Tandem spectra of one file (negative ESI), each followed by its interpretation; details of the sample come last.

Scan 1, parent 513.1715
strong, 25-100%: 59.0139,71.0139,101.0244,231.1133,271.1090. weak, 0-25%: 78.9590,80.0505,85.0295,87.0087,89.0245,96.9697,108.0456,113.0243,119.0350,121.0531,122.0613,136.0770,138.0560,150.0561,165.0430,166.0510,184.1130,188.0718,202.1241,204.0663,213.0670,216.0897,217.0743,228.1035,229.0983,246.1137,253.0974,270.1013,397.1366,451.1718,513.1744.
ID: Ion C22H29N2O12-, likely [M-H]- of C22H30N2O12; structure open. (p = 0.92). Eluted at 5.2 min. CE 60.
Peak assignments: 59.0139 C2H3O2-; 71.0139 C3H3O2-; 80.0505 C5H6N-; 85.0295 C4H5O2-; 87.0087 C3H3O3-; 89.0245 C3H5O3-; 101.0244 C4H5O3-; 108.0456 C6H6NO-; 113.0243 C5H5O3-; 119.0350 C4H7O4-; 121.0531 C7H7NO-•; 122.0613 C7H8NO-; 136.0770 C8H10NO-; 138.0560 C7H8NO2-; 150.0561 C8H8NO2-; 166.0510 C8H8NO3-; 184.1130 C13H14N-; 188.0718 C11H10NO2-; 202.1241 C13H16NO-; 204.0663 C11H10NO3-; 213.0670 C12H9N2O2-; 228.1035 C14H14NO2-; 229.0983 C13H13N2O2-; 231.1133 C13H15N2O2-; 246.1137 C14H16NO3-; 253.0974 C15H13N2O2-; 271.1090 C15H15N2O3-; 451.1718 C21H27N2O9- loss of CH2O3; 513.1744 precursor

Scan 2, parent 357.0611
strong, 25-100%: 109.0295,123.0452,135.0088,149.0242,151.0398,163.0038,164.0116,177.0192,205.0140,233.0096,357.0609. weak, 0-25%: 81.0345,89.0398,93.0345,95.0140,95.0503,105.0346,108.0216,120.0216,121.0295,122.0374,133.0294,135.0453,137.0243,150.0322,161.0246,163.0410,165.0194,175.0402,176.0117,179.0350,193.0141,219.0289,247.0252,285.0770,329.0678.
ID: The ion is C18H13O8-. Class: Flavonoids. (p = 1.00). Eluted at 5.2 min. CE 60.
Peak assignments: 81.0345 C5H5O-; 89.0398 C7H5-; 93.0345 C6H5O-; 95.0140 C5H3O2-; 95.0503 C6H7O-; 105.0346 C7H5O-; 108.0216 C6H4O2-•; 109.0295 C6H5O2-; 121.0295 C7H5O2-; 122.0374 C7H6O2-•; 123.0452 C7H7O2-; 133.0294 C8H5O2-; 135.0453 C8H7O2-; 137.0243 C7H5O3-; 149.0242 C8H5O3-; 150.0322 C8H6O3-•; 151.0398 C8H7O3-; 161.0246 C9H5O3-; 163.0410 C9H7O3-; 165.0194 C8H5O4-; 175.0402 C10H7O3-; 177.0192 C9H5O4-; 179.0350 C9H7O4-; 193.0141 C9H5O5-; 219.0289 C11H7O5-; 247.0252 C12H7O6-; 285.0770 C16H13O5- loss of C2O3; 357.0609 precursor

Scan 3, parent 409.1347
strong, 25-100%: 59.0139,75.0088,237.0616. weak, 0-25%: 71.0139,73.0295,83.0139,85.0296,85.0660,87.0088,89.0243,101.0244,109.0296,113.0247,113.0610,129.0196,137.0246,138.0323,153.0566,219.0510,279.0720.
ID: The ion is C16H25O12-. (p = 0.94). Eluted at 5.2 min. CE 60.
Peak assignments: 59.0139 C2H3O2-; 71.0139 C3H3O2-; 73.0295 C3H5O2-; 75.0088 C2H3O3-; 83.0139 C4H3O2-; 85.0296 C4H5O2-; 85.0660 C5H9O-; 89.0243 C3H5O3-; 101.0244 C4H5O3-; 219.0510 C8H11O7-; 237.0616 C8H13O8-; 279.0720 C10H15O9-

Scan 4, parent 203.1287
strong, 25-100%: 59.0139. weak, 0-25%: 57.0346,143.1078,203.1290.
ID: The ion is C10H19O4-. (p = 1.00). Eluted at 5.2 min. CE 60.
Peak assignments: 57.0346 C3H5O-; 59.0139 C2H3O2-; 143.1078 C8H15O2- loss of C2H4O2; 203.1290 precursor

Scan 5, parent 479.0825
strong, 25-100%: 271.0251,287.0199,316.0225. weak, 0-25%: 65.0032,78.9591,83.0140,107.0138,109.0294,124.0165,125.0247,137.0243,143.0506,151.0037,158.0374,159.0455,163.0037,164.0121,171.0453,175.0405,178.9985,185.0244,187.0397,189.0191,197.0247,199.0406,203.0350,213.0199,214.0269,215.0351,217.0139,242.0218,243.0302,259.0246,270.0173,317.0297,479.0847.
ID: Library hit: Myricetin-3-O-galactoside; C21H20O13; [M-H]-; O=c1c(OC2OC(CO)C(O)C(O)C2O)c(-c2cc(O)c(O)c(O)c2)oc2cc(O)cc(O)c12. Regioisomers cannot be ruled out by MS2. Belongs to Phenylpropanoids and polyketides / Flavonoids. Eluted at 5.2 min. CE 60.
Peak assignments: 65.0032 C4HO-; 83.0140 C4H3O2-; 109.0294 C6H5O2-; 137.0243 C7H5O3-; 143.0506 C10H7O-; 159.0455 C10H7O2-; 171.0453 C11H7O2-; 175.0405 C10H7O3-; 187.0397 C11H7O3-; 199.0406 C12H7O3-; 203.0350 C11H7O4-; 215.0351 C12H7O4-; 243.0302 C13H7O5-; 259.0246 C13H7O6-; 316.0225 C15H8O8-•; 317.0297 C15H9O8-; 479.0847 precursor

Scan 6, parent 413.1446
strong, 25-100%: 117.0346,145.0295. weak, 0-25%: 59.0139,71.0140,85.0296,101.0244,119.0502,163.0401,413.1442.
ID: The ion is C19H25O10-. (p = 1.00). Eluted at 5.2 min. CE 60.
Peak assignments: 59.0139 C2H3O2-; 71.0140 C3H3O2-; 117.0346 C8H5O-; 119.0502 C8H7O-; 145.0295 C9H5O2-; 163.0401 C9H7O3-; 413.1442 precursor

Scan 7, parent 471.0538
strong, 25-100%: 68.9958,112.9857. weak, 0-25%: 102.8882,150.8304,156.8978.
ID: The ion is C20H14F3O10-. This ion alone may not settle the call. (p = 0.98). Eluted at 5.2 min. CE 60.
Peak assignments: 68.9958 CF3-; 112.9857 C2F3O2-

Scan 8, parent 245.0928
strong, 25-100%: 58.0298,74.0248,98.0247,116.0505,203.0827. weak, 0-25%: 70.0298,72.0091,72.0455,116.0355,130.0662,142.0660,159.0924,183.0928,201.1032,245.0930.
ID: [M-H]-, C13H14N2O3, CC(=O)NC(Cc1c[nH]c2ccccc12)C(=O)O, N-Acetyltryptophan [level 2]. Belongs to Organic acids and derivatives / Carboxylic acids and derivatives. Eluted at 5.2 min. CE 60.
Peak assignments: 58.0298 C2H4NO-; 70.0298 C3H4NO-; 72.0091 C2H2NO2-; 72.0455 C3H6NO-; 74.0248 C2H4NO2- glycinate; 98.0247 C4H4NO2-; 116.0355 C4H6NO3-; 116.0505 C8H6N-; 130.0662 C9H8N-; 142.0660 C10H8N-; 159.0924 C10H11N2- loss of C3H2O3; 201.1032 C12H13N2O- loss of CO2; 203.0827 C11H11N2O2- loss of C2H2O; 245.0930 precursor

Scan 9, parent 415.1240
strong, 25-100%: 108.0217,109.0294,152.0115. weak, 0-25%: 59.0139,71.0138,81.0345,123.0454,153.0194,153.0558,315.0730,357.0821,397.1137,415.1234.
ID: Ion C18H23O11-, likely [M-H]- of C18H24O11; structure open. (p = 0.99). Eluted at 5.2 min. CE 60.
Peak assignments: 59.0139 C2H3O2-; 108.0217 C6H4O2-•; 109.0294 C6H5O2-; 123.0454 C7H7O2-; 152.0115 C7H4O4-•; 153.0194 C7H5O4-; 357.0821 C15H17O10- loss of C3H6O; 415.1234 precursor

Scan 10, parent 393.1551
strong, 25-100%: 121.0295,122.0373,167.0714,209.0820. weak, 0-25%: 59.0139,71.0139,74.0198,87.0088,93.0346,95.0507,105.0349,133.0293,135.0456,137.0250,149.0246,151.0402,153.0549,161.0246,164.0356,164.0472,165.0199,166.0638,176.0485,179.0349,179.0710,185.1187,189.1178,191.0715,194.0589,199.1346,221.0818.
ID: The ion is C20H25O8-. (p = 0.96). Eluted at 5.3 min. CE 60.
Peak assignments: 59.0139 C2H3O2-; 71.0139 C3H3O2-; 93.0346 C6H5O-; 121.0295 C7H5O2-; 122.0373 C7H6O2-•; 133.0293 C8H5O2-; 135.0456 C8H7O2-; 137.0250 C7H5O3-; 149.0246 C8H5O3-; 151.0402 C8H7O3-; 161.0246 C9H5O3-; 164.0472 C9H8O3-•; 165.0199 C8H5O4-; 166.0638 C9H10O3-•; 167.0714 C9H11O3-; 179.0349 C9H7O4-; 179.0710 C10H11O3-; 185.1187 C10H17O3-; 191.0715 C11H11O3-; 194.0589 C10H10O4-•; 199.1346 C11H19O3-; 209.0820 C11H13O4-; 221.0818 C12H13O4-

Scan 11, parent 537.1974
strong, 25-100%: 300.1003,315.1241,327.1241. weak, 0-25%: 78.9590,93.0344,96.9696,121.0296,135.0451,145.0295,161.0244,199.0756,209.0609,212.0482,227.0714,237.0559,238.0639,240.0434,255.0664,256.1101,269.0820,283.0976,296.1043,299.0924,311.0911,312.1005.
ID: The ion is C26H33O12-. (p = 0.98). Eluted at 5.3 min. CE 60.
Peak assignments: 121.0296 C7H5O2-; 209.0609 C14H9O2-; 227.0714 C14H11O3-; 255.0664 C15H11O4-; 269.0820 C16H13O4-; 283.0976 C17H15O4-; 299.0924 C17H15O5-; 300.1003 C17H16O5-•; 312.1005 C18H16O5-•; 315.1241 C18H19O5-; 327.1241 C19H19O5-

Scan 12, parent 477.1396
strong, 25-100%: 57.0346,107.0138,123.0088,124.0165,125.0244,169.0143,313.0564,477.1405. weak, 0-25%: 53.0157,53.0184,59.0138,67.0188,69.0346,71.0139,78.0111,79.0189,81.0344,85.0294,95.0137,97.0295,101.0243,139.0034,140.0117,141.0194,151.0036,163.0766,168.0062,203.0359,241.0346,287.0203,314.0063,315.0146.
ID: The ion is C23H25O11-. (p = 1.00). Eluted at 5.3 min. CE 60.
Peak assignments: 57.0346 C3H5O-; 69.0346 C4H5O-; 71.0139 C3H3O2-; 79.0189 C5H3O-; 81.0344 C5H5O-; 95.0137 C5H3O2-; 97.0295 C5H5O2-; 124.0165 C6H4O3-•; 125.0244 C6H5O3-; 141.0194 C6H5O4-; 163.0766 C10H11O2-; 169.0143 C7H5O5-; 313.0564 C13H13O9-; 477.1405 precursor

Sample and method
MS platform: Thermo Q Exactive Orbitrap
Preparation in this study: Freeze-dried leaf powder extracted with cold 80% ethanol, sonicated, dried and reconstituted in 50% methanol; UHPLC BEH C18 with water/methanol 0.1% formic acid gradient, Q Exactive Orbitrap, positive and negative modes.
Run type: pooled QC
Method: negative mode
Sample: material: Plant; chromatography: Reversed phase; ACQUITY UPLC BEH C18 (100 x 2.1mm,1.7um)
Project: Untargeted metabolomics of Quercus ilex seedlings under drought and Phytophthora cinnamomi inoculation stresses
